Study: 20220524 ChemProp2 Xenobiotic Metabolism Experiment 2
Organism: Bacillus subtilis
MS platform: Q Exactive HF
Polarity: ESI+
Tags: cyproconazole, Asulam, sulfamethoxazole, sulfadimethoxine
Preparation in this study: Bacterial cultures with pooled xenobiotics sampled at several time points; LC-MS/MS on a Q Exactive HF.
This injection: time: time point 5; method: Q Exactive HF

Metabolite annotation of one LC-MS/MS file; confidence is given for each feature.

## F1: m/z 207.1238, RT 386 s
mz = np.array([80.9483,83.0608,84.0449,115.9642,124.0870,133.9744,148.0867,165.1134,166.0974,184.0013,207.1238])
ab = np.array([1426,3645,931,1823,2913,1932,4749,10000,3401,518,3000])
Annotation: The ion is C10H15N4O+. (p = 0.95).
Peak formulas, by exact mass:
- m/z 83.0608 C4H7N2+
- m/z 84.0449 C4H6NO+
- m/z 124.0870 C6H10N3+
- m/z 148.0867 C8H10N3+
- m/z 165.1134 C8H13N4+
- m/z 166.0974 C8H12N3O+
- m/z 207.1238 C10H15N4O+ precursor

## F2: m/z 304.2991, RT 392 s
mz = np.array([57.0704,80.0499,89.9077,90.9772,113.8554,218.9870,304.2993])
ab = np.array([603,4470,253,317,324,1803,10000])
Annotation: The ion is C21H38N+. (p = 1.00).
Peak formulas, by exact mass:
- m/z 57.0704 C4H9+
- m/z 80.0499 C5H6N+
- m/z 304.2993 C21H38N+ precursor

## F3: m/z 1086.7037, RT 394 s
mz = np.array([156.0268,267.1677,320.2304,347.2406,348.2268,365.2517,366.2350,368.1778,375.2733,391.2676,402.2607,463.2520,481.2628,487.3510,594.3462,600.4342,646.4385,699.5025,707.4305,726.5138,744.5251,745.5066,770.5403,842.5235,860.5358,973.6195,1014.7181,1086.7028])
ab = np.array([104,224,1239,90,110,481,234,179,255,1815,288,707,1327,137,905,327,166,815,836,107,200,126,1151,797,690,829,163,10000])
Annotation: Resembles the [M+Na]+ spectrum of Surfactin B (CC(C)CCCCCCCCC1CC(=O)NC(CCC(=O)O)C(=O)NC(CC(C)C)C(=O)NC(CC(C)C)C(=O)NC(C(C)C)C(=O)NC(CC(=O)O)C(=O)NC(CC(C)C)C(=O)NC(CC(C)C)C(=O)O1, m/z 1044.6567); the precursor differs by +C3H6. Likely C55H97N7O13, observed as [M+Na]+. Reads as C3H6 more (longer chain).
Peak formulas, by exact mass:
- m/z 267.1677 C12H24N2NaO3+
- m/z 347.2406 C14H31N6O4+
- m/z 348.2268 C17H31N3NaO3+
- m/z 366.2350 C14H32N5O6+
- m/z 368.1778 C12H26N5O8+
- m/z 1086.7028 C55H97N7NaO13+ precursor

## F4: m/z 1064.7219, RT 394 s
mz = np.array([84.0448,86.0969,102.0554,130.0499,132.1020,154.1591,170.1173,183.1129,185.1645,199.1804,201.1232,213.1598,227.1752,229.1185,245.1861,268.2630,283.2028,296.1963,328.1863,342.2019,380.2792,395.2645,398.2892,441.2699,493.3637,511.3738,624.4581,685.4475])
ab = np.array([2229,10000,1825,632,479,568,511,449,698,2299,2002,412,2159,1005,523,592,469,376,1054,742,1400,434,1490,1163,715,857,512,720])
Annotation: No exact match. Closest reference: Surfactin B, CC(C)CCCCCCCCC1CC(=O)NC(CCC(=O)O)C(=O)NC(CC(C)C)C(=O)NC(CC(C)C)C(=O)NC(C(C)C)C(=O)NC(CC(=O)O)C(=O)NC(CC(C)C)C(=O)NC(CC(C)C)C(=O)O1 ([M+H]+ 1022.6748), shifted by +42.0470 (+C3H6). So [M+H]+ of C55H97N7O13. Reads as C3H6 more (longer chain).
Peak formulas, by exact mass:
- m/z 84.0448 C4H6NO+
- m/z 86.0969 C5H12N+
- m/z 102.0554 C4H8NO2+
- m/z 130.0499 C5H8NO3+
- m/z 132.1020 C6H14NO2+
- m/z 154.1591 C10H20N+
- m/z 170.1173 C9H16NO2+
- m/z 183.1129 C9H15N2O2+
- m/z 185.1645 C10H21N2O+
- m/z 199.1804 C11H23N2O+
- m/z 201.1232 C9H17N2O3+
- m/z 213.1598 C11H21N2O2+
- m/z 227.1752 C12H23N2O2+
- m/z 229.1185 C10H17N2O4+
- m/z 245.1861 C12H25N2O3+
- m/z 268.2630 C17H34NO+
- m/z 283.2028 C15H27N2O3+
- m/z 296.1963 C15H26N3O3+
- m/z 328.1863 C15H26N3O5+
- m/z 342.2019 C16H28N3O5+
- m/z 380.2792 C22H38NO4+
- m/z 511.3738 C28H51N2O6+
- m/z 685.4475 C32H65N2O13+

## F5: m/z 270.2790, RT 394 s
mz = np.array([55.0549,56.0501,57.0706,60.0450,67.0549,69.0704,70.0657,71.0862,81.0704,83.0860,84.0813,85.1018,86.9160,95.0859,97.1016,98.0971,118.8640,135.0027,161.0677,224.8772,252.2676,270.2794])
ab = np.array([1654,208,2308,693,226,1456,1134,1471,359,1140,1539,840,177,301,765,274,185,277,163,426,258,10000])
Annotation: C17H36NO+; most likely C17H35NO as [M+H]+. No structure assigned. (p = 0.92).
Peak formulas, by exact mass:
- m/z 55.0549 C4H7+
- m/z 56.0501 C3H6N+
- m/z 57.0706 C4H9+
- m/z 60.0450 C2H6NO+
- m/z 67.0549 C5H7+
- m/z 69.0704 C5H9+
- m/z 70.0657 C4H8N+
- m/z 71.0862 C5H11+
- m/z 81.0704 C6H9+
- m/z 83.0860 C6H11+
- m/z 84.0813 C5H10N+
- m/z 85.1018 C6H13+
- m/z 95.0859 C7H11+
- m/z 97.1016 C7H13+
- m/z 98.0971 C6H12N+
- m/z 270.2794 C17H36NO+ precursor
Candidates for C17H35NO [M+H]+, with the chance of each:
- N-heptadecylidenehydroxylamine, CCCCCCCCCCCCCCCCC=NO (0.15)
- N-hexadecylmethanimine oxide, C=[N+]([O-])CCCCCCCCCCCCCCCC (0.07)
- none of these (0.78)

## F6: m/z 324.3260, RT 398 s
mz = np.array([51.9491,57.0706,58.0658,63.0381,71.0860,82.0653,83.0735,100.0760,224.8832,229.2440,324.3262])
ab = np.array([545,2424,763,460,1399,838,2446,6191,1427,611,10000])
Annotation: The ion is C21H42NO+. (p = 1.00).
Peak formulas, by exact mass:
- m/z 57.0706 C4H9+
- m/z 58.0658 C3H8N+
- m/z 71.0860 C5H11+
- m/z 82.0653 C5H8N+
- m/z 100.0760 C5H10NO+
- m/z 324.3262 C21H42NO+ precursor

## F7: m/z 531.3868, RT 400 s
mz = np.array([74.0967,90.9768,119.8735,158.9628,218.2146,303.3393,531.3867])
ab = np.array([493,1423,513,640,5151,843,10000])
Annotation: No confident match or formula.

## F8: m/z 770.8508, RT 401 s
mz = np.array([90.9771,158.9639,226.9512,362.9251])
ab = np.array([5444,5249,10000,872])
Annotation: Not annotated.

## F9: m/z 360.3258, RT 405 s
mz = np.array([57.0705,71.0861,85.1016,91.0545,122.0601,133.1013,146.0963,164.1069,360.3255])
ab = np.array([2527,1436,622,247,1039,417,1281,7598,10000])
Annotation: The ion is C24H42NO+. (p = 0.99).
Peak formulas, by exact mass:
- m/z 57.0705 C4H9+
- m/z 71.0861 C5H11+
- m/z 85.1016 C6H13+
- m/z 122.0601 C7H8NO+
- m/z 133.1013 C10H13+
- m/z 146.0963 C10H12N+
- m/z 164.1069 C10H14NO+
- m/z 360.3255 C24H42NO+ precursor

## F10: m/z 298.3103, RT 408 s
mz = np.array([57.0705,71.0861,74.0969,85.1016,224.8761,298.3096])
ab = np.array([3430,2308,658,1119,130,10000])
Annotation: C19H40NO+; most likely C19H39NO as [M+H]+. No structure assigned. (p = 0.98).
Peak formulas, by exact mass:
- m/z 57.0705 C4H9+
- m/z 71.0861 C5H11+
- m/z 74.0969 C4H12N+
- m/z 85.1016 C6H13+
- m/z 298.3096 C19H40NO+ precursor

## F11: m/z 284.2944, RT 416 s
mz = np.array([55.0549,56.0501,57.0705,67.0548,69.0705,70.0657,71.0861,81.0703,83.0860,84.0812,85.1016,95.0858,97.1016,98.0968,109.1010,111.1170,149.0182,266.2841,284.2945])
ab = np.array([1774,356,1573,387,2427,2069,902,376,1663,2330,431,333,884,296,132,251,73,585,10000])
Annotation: C18H38NO+; most likely C18H37NO as [M+H]+. No structure assigned. (p = 0.90).
Peak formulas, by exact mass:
- m/z 55.0549 C4H7+
- m/z 56.0501 C3H6N+
- m/z 57.0705 C4H9+
- m/z 67.0548 C5H7+
- m/z 69.0705 C5H9+
- m/z 70.0657 C4H8N+
- m/z 71.0861 C5H11+
- m/z 81.0703 C6H9+
- m/z 83.0860 C6H11+
- m/z 84.0812 C5H10N+
- m/z 85.1016 C6H13+
- m/z 95.0858 C7H11+
- m/z 97.1016 C7H13+
- m/z 98.0968 C6H12N+
- m/z 109.1010 C8H13+
- m/z 111.1170 C8H15+
- m/z 266.2841 C18H36N+
- m/z 284.2945 C18H38NO+ precursor
Candidates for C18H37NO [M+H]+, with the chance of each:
- N-octadecylidenehydroxylamine, CCCCCCCCCCCCCCCCCC=NO (0.18)
- none of these (0.82)

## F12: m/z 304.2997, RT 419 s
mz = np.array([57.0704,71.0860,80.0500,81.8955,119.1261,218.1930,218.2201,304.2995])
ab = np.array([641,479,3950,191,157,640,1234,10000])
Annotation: Cetylpyridinium, CCCCCCCCCCCCCCCC[n+]1ccccc1 or a close isomer (C21H38N, [M]+). (p = 0.94).
Peak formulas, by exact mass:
- m/z 57.0704 C4H9+
- m/z 71.0860 C5H11+
- m/z 80.0500 C5H6N+
- m/z 304.2995 C21H38N+ precursor
Candidates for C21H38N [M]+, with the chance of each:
- Cetylpyridinium, CCCCCCCCCCCCCCCC[n+]1ccccc1 (0.94)
- none of these (0.06)

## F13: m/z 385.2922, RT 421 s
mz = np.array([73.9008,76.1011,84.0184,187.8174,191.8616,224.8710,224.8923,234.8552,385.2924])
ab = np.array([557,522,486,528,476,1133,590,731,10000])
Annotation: No annotation.

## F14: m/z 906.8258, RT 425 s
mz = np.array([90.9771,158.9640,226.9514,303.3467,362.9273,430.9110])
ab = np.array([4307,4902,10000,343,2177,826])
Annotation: No annotation.

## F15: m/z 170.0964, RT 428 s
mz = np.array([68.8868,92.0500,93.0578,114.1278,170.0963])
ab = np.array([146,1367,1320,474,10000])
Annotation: The ion is C12H12N+. Class: Benzene and substituted derivatives. (p = 1.00).
Peak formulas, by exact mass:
- m/z 92.0500 C6H6N+
- m/z 93.0578 C6H7N+•
- m/z 170.0963 C12H12N+ precursor

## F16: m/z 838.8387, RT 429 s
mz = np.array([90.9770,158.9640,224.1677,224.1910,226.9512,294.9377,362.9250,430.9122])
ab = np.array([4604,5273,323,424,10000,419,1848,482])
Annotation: No confident match or formula.

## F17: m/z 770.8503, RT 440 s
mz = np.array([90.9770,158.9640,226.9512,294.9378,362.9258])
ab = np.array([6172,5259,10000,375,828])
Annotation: Unassigned.

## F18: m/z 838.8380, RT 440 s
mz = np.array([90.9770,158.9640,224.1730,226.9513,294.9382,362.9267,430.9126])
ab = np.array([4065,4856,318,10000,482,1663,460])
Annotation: No annotation.

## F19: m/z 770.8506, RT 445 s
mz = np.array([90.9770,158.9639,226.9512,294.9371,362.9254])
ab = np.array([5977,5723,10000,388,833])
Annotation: Unassigned.

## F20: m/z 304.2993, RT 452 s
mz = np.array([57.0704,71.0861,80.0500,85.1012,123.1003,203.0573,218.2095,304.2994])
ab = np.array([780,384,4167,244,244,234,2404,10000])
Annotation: Cetylpyridinium, CCCCCCCCCCCCCCCC[n+]1ccccc1 or a close isomer (C21H38N, [M]+). (p = 0.94).
Peak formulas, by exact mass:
- m/z 57.0704 C4H9+
- m/z 71.0861 C5H11+
- m/z 80.0500 C5H6N+
- m/z 85.1012 C6H13+
- m/z 304.2994 C21H38N+ precursor
Candidates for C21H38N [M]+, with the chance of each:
- Cetylpyridinium, CCCCCCCCCCCCCCCC[n+]1ccccc1 (0.94)
- none of these (0.06)
